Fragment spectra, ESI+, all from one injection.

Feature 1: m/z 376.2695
DOMINANT (>50%): 109.1013 [C8H13+]; 121.1013 [C9H13+]; 123.1169 [C9H15+]; 135.1169 [C10H15+]; 219.2110 [C16H27+]; 237.2215 [C16H29O+]; 247.2059 [C17H27O+]; 265.2165 [C17H29O2+]; 276.2325 [C18H30NO+]; 294.2430 [C18H32NO2+ (loss of CH6O4)]; 312.2535 [C18H34NO3+ (loss of CH2O2 + H2O)]; 322.2379 [C19H32NO3+ (loss of 3 H2O)]; 340.2485 [C19H34NO4+ (loss of 2 H2O)]; 358.2591 [C19H36NO5+ (loss of H2O)]
ID: Ion C19H38NO6+, likely [M+H]+ of C19H37NO6; structure open. Class: Carboxylic acids and derivatives. Estimated probability 1.00. Eluted at 424 s.

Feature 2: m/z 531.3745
DOMINANT (>50%): 115.0867 [C5H11N2O+]; 202.1187 [C8H16N3O3+]; 531.3755 [precursor]
INTERMEDIATE (10-50%): 116.0707 [C5H10NO2+]; 133.0972 [C5H13N2O2+]; 157.0974 [C7H13N2O2+]; 184.1082 [C8H14N3O2+]; 220.1294 [C8H18N3O4+]; 241.1297 [C10H17N4O3+]; 312.2536 [C18H34NO3+]; 495.3545 [C26H47N4O5+ (loss of 2 H2O)]; 513.3651 [C26H49N4O6+ (loss of H2O)]
MINOR (<10%): 277.1510 [C10H21N4O5+]; 477.3440 [C26H45N4O4+ (loss of 3 H2O)]
ID: Ion C26H51N4O7+, likely [M+H]+ of C26H50N4O7; structure open. Class: Polypeptides. Estimated probability 0.99. Eluted at 365 s.

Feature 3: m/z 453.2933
DOMINANT (>50%): 453.2938 [precursor]
INTERMEDIATE (10-50%): 366.2617 [C19H37NNaO4+ (loss of C3H5NO2)]
MINOR (<10%): 110.0212 [C3H5NNaO2+]; 123.0804 [C8H11O+]; 128.0318 [C3H7NNaO3+]; 227.0639 [C7H12N2NaO5+]; 348.2508 [C19H35NNaO3+]; 367.2650; 391.2927 [C21H40N2NaO3+ (loss of CH2O3)]; 435.2831 [C22H40N2NaO5+ (loss of H2O)]; 436.2865
ID: Ion C22H42N2NaO6+, likely [M+Na]+ of C22H42N2O6; structure open. Class: Carboxylic acids and derivatives. Estimated probability 0.99. Eluted at 440 s.
Candidates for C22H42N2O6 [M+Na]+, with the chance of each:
- 25% N-3-hydroxy-13-methyl-hexadecanoyl glycyl-serine, CC(C)CCCCCCCCCCCC(O)CC(=O)NCC(=O)NC(CO)C(=O)O
- 6% CCCCCCCCCCCCCCC(O)CC(=O)NCC(=O)NC(CO)C(=O)O (in silico)
- 4% CCCC(C)CCCCCCCCCC(O)CC(=O)NCC(=O)NC(CO)C(=O)O
- 65% none of these

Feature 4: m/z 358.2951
DOMINANT (>50%): 121.1013 [C9H13+]; 135.1170 [C10H15+]; 247.2424 [C18H31+]; 340.2851 [C20H38NO3+ (loss of H2O)]
INTERMEDIATE (10-50%): 107.0857 [C8H11+]; 109.1013 [C8H13+]; 111.0806 [C7H11O+]; 111.1170 [C8H15+]; 123.1170 [C9H15+]; 149.1329 [C11H17+]; 163.1485 [C12H19+]; 265.2533 [C18H33O+ (loss of C2H7NO3)]; 294.2798 [C19H36NO+ (loss of CH2O2 + H2O)]; 341.2888
ID: Composition C20H40NO4+; not identified further. Estimated probability 1.00. Eluted at 478 s.

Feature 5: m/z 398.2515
DOMINANT (>50%): 398.2517 [precursor]
INTERMEDIATE (10-50%): 323.2198 [C17H32NaO4+ (loss of C2H5NO2)]; 380.2408 [C19H35NNaO5+ (loss of H2O)]
MINOR (<10%): 107.0857 [C8H11+]; 109.1012 [C8H13+]; 123.0417 [C5H8NaO2+]; 123.0805 [C8H11O+]; 137.0962 [C9H13O+]; 209.0784 [C9H14NaO4+]; 296.2950; 324.2228; 341.2303 [C17H34NaO5+ (loss of C2H3NO)]; 362.2298; 379.3142
ID: Ion C19H37NNaO6+, likely [M+Na]+ of C19H37NO6; structure open. Estimated probability 0.98. Eluted at 424 s.

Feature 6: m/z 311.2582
DOMINANT (>50%): 311.2583 [precursor]
INTERMEDIATE (10-50%): 109.1014 [C8H13+]; 121.1012 [C9H13+]; 213.9564
MINOR (<10%): 107.0855 [C8H11+]; 123.0417; 123.0804 [C8H11O+]; 123.1168 [C9H15+]; 135.1169 [C10H15+]; 137.0574; 137.1325 [C10H17+]; 149.1328 [C11H17+]; 181.0836; 215.0833
ID: Composition C19H35O3+; not identified further. Estimated probability 0.97. Eluted at 412 s.

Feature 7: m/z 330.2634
DOMINANT (>50%): 106.0500 [C3H8NO3+]; 121.1012 [C9H13+]; 135.1169 [C10H15+]; 219.2109 [C16H27+]; 237.2215 [C16H29O+ (loss of C2H7NO3)]; 312.2534 [C18H34NO3+ (loss of H2O)]
INTERMEDIATE (10-50%): 107.0856 [C8H11+]; 109.1013 [C8H13+]; 111.1170 [C8H15+]; 123.1169 [C9H15+]; 137.1325 [C10H17+]; 149.1326 [C11H17+]; 163.1482 [C12H19+]; 266.2484 [C17H32NO+ (loss of CH2O2 + H2O)]
ID: Ion C18H36NO4+, likely [M+H]+ of C18H35NO4; structure open. Class: Carboxylic acids and derivatives. Estimated probability 0.99. Eluted at 450 s.

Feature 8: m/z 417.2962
DOMINANT (>50%): 145.0609 [C5H9N2O3+]
INTERMEDIATE (10-50%): 106.0500 [C3H8NO3+]; 237.2215 [C16H29O+]; 266.2481 [C17H32NO+]; 284.2586 [C17H34NO2+]; 312.2537 [C18H34NO3+]; 381.2752 [C21H37N2O4+ (loss of 2 H2O)]; 399.2857 [C21H39N2O5+ (loss of H2O)]
MINOR (<10%): 116.0343 [C4H6NO3+]; 123.0804; 146.0641; 163.0714 [C5H11N2O4+]; 187.0714 [C7H11N2O4+]; 313.2572
ID: Ion C21H41N2O6+, likely [M+H]+ of C21H40N2O6; structure open. Class: Carboxylic acids and derivatives. Estimated probability 0.97. Eluted at 429 s.
Candidates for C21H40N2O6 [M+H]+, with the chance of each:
- 15% CCCCCCCCCCCCCC(O)CC(=O)NCC(=O)NC(CO)C(=O)O (in silico)
- 6% CC(C)CCCCCCCCCCC(O)CC(=O)NCC(=O)NC(CO)C(=O)O (in silico)
- 79% none of these

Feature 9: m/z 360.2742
DOMINANT (>50%): 267.2319 [C17H31O2+ (loss of C2H7NO3)]; 278.2482 [C18H32NO+ (loss of CH6O4)]; 324.2536 [C19H34NO3+ (loss of 2 H2O)]; 342.2643 [C19H36NO4+ (loss of H2O)]
INTERMEDIATE (10-50%): 109.1013 [C8H13+]; 111.1169 [C8H15+]; 123.1169 [C9H15+]; 161.1327 [C12H17+]; 175.1485 [C13H19+]; 207.2109 [C15H27+]; 225.2216 [C15H29O+]; 231.2110 [C17H27+]; 249.2215 [C17H29O+]; 296.2586 [C18H34NO2+ (loss of CH2O2 + H2O)]
ID: Ion C19H38NO5+, likely [M+H]+ of C19H37NO5; structure open. Class: Carboxylic acids and derivatives. Estimated probability 0.97. Eluted at 428 s.

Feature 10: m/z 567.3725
DOMINANT (>50%): 453.2939 [C22H42N2NaO6+]
INTERMEDIATE (10-50%): 454.2971; 567.3734 [precursor]
MINOR (<10%): 123.0805; 128.0320 [C3H7NNaO3+]; 137.0687; 366.2624; 435.2834; 549.3631; 550.3480
ID: Ion C27H52N4NaO7+, likely [M+Na]+ of C27H52N4O7; structure open. Class: Polypeptides. Another ion of the same compound would help confirm this. Estimated probability 0.93. Eluted at 381 s.

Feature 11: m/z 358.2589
DOMINANT (>50%): 109.1013 [C8H13+]; 121.1013 [C9H13+]; 123.1169 [C9H15+]; 135.1169 [C10H15+]; 149.1327 [C11H17+]; 219.2110 [C16H27+]; 237.2215 [C16H29O+]; 247.2058 [C17H27O+]; 265.2166 [C17H29O2+ (loss of C2H7NO3)]; 276.2324 [C18H30NO+ (loss of CH6O4)]; 312.2536 [C18H34NO3+ (loss of CH2O2)]; 340.2485 [C19H34NO4+ (loss of H2O)]
INTERMEDIATE (10-50%): 294.2431 [C18H32NO2+ (loss of CH2O2 + H2O)]; 322.2379 [C19H32NO3+ (loss of 2 H2O)]
ID: Composition C19H36NO5+; not identified further. Estimated probability 0.99. Eluted at 424 s.

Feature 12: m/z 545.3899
DOMINANT (>50%): 115.0867 [C5H11N2O+]; 202.1187 [C8H16N3O3+]; 545.3912 [precursor]
INTERMEDIATE (10-50%): 116.0707 [C5H10NO2+]; 133.0972 [C5H13N2O2+]; 157.0974 [C7H13N2O2+]; 220.1294 [C8H18N3O4+]; 241.1297 [C10H17N4O3+]; 326.2690 [C19H36NO3+]; 509.3700 [C27H49N4O5+ (loss of 2 H2O)]; 527.3806 [C27H51N4O6+ (loss of H2O)]
MINOR (<10%): 184.1083 [C8H14N3O2+]; 277.1512 [C10H21N4O5+]; 491.3596 [C27H47N4O4+ (loss of 3 H2O)]
ID: Ion C27H53N4O7+, likely [M+H]+ of C27H52N4O7; structure open. Class: Polypeptides. Estimated probability 1.00. Eluted at 380 s.
Candidates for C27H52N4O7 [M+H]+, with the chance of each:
- 16% CC(C)CCCCCCCCCCCC(O)CC(=O)NCC(=O)NC(CO)C(=O)NC(CCCN)C(=O)O
- 11% CCCCCCCCCCCCCCC(O)CC(=O)NCC(=O)NC(CO)C(=O)NC(CCCN)C(=O)O (in silico)
- 73% none of these

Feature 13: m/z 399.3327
DOMINANT (>50%): 399.3333 [precursor]
INTERMEDIATE (10-50%): 382.3066 [C21H40N3O3+ (loss of NH3)]
MINOR (<10%): 112.0871 [C5H10N3+]; 113.0707 [C5H9N2O+]; 115.0866 [C5H11N2O+]; 116.0706 [C5H10NO2+]; 123.0417; 123.0804 [C8H11O+]; 158.0926 [C6H12N3O2+]; 175.1190 [C6H15N4O2+]; 339.3008 [C20H39N2O2+ (loss of CH4N2O)]; 340.2852 [C20H38NO3+ (loss of CH5N3)]; 381.3221 [C21H41N4O2+ (loss of H2O)]; 383.3093
ID: Ion C21H43N4O3+, likely [M+H]+ of C21H42N4O3; structure open. Class: Carboxylic acids and derivatives. Estimated probability 0.96. Eluted at 395 s.

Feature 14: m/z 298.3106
DOMINANT (>50%): 298.3107 [precursor]
INTERMEDIATE (10-50%): 256.2635 [C16H34NO+ (loss of C3H6)]; 257.2677
MINOR (<10%): 109.0650; 109.1012 [C8H13+]; 111.0441; 111.0805 [C7H11O+]; 113.0599; 123.0804; 125.0597; 137.0961; 139.1116 [C9H15O+]; 149.1326 [C11H17+]; 253.1448
ID: Composition C19H40NO+; not identified further. Estimated probability 0.94. Eluted at 512 s.
Candidates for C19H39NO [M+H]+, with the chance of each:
- 12% Hexadecanoic acid propylamide, CCCCCCCCCCCCCCCC(=O)NCCC
- 4% Palmitoylisopropylamide, CCCCCCCCCCCCCCCC(=O)NC(C)C
- 84% none of these

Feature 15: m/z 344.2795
DOMINANT (>50%): 233.2266 [C17H29+]; 326.2692 [C19H36NO3+ (loss of H2O)]
INTERMEDIATE (10-50%): 107.0856 [C8H11+]; 109.1013 [C8H13+]; 111.1169 [C8H15+]; 121.1012 [C9H13+]; 123.1169 [C9H15+]; 135.1169 [C10H15+]; 137.1326 [C10H17+]; 149.1326 [C11H17+]; 163.1483 [C12H19+]; 251.2371 [C17H31O+ (loss of C2H7NO3)]; 280.2637 [C18H34NO+ (loss of CH2O2 + H2O)]; 327.2726
ID: Composition C19H38NO4+; not identified further. Class: Carboxylic acids and derivatives. Estimated probability 1.00. Eluted at 462 s.

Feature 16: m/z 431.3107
DOMINANT (>50%): 145.0609 [C5H9N2O3+]
INTERMEDIATE (10-50%): 106.0499 [C3H8NO3+]; 280.2636 [C18H34NO+]; 298.2742 [C18H36NO2+]; 326.2692 [C19H36NO3+]; 395.2909 [C22H39N2O4+ (loss of 2 H2O)]; 413.3011 [C22H41N2O5+ (loss of H2O)]
MINOR (<10%): 116.0343 [C4H6NO3+]; 163.0714 [C5H11N2O4+]; 187.0715 [C7H11N2O4+]; 233.2267 [C17H29+]; 251.2371 [C17H31O+]; 299.2776; 327.2721
ID: Ion C22H43N2O6+, likely [M+H]+ of C22H42N2O6; structure open. Class: Carboxylic acids and derivatives. Estimated probability 0.96. Eluted at 439 s.
Candidates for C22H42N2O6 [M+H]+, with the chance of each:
- 30% N-3-hydroxy-13-methyl-hexadecanoyl glycyl-serine, CC(C)CCCCCCCCCCCC(O)CC(=O)NCC(=O)NC(CO)C(=O)O
- 3% CCCCCCCCCCCCCCC(O)CC(=O)NCC(=O)NC(CO)C(=O)O (in silico)
- 3% CCCC(C)CCCCCCCCCC(O)CC(=O)NCC(=O)NC(CO)C(=O)O
- 64% none of these

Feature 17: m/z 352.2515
DOMINANT (>50%): 334.2414 [C17H36NO3S+ (loss of H2O)]
INTERMEDIATE (10-50%): 124.0064 [C2H6NO3S+]; 352.2520 [precursor]
MINOR (<10%): 105.9958; 109.1013 [C8H13+]; 123.0807; 123.1169; 137.1326; 252.2688 [C17H34N+ (loss of H4O4S)]; 264.1628; 278.1784; 335.2447
ID: Ion C17H38NO4S+, likely [M+H]+ of C17H37NO4S; structure open. Class: Organic sulfonic acids and derivatives. Estimated probability 0.97. Eluted at 408 s.
Candidates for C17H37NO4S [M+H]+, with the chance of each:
- 30% Capnine, CC(C)CCCCCCCCCCCC(O)C(N)CS(=O)(=O)O
- 8% CCCCCCCCCCCCCCC(O)C(N)CS(=O)(=O)O (in silico)
- 62% none of these

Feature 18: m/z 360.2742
DOMINANT (>50%): 109.1013 [C8H13+]; 249.2215 [C17H29O+]; 296.2587 [C18H34NO2+ (loss of CH2O2 + H2O)]; 324.2535 [C19H34NO3+ (loss of 2 H2O)]; 342.2641 [C19H36NO4+ (loss of H2O)]
INTERMEDIATE (10-50%): 111.1169 [C8H15+]; 123.1168 [C9H15+]; 125.1325 [C9H17+]; 137.1326 [C10H17+]; 163.0755 [C10H11O2+]; 221.2267 [C16H29+]; 231.2108 [C17H27+]; 239.2370 [C16H31O+]; 278.2480 [C18H32NO+ (loss of CH6O4)]
ID: Ion C19H38NO5+, likely [M+H]+ of C19H37NO5; structure open. Class: Carboxylic acids and derivatives. Estimated probability 1.00. Eluted at 451 s.

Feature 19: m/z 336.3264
DOMINANT (>50%): 109.1013 [C8H13+]; 295.1155; 319.2999 [C22H39O+ (loss of NH3)]
INTERMEDIATE (10-50%): 111.1170 [C8H15+]; 121.1013 [C9H13+]; 123.0806 [C8H11O+]; 123.1169 [C9H15+]; 133.1013 [C10H13+]; 135.1169 [C10H15+]; 137.1326 [C10H17+]; 161.1326 [C12H17+]; 301.2892 [C22H37+ (loss of H2O + NH3)]; 320.3029; 336.3264 [precursor]
ID: Composition C22H42NO+; not identified further. Estimated probability 0.96. Eluted at 518 s.

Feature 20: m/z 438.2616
DOMINANT (>50%): 297.2426 [C18H33O3+]
INTERMEDIATE (10-50%): 298.2461
MINOR (<10%): 101.0598; 109.1013; 111.0804; 113.0598; 114.0914; 121.1014; 123.0804; 155.0103 [C3H8O5P+]; 198.0531; 216.0633; 223.2063; 266.2480 [C17H32NO+]
ID: LPE 15:1, C20H40NO7P, [M+H]+; lysophosphatidylethanolamine by its class-specific fragments. Double-bond position and branching are not determined. Eluted at 391 s.

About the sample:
Sample origin: Chitinophaga sp. YR573
Mass spectrometer: Q Exactive
Study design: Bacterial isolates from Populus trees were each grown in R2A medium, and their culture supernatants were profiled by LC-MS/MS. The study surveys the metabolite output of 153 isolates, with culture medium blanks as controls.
Material: culture supernatant
Extract: methanol-water (1:1)
Strain: Chitinophaga sp. YR573
Method: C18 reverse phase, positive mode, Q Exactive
Medium: R2A
Dataset: Populus trees 153 microbial isolates
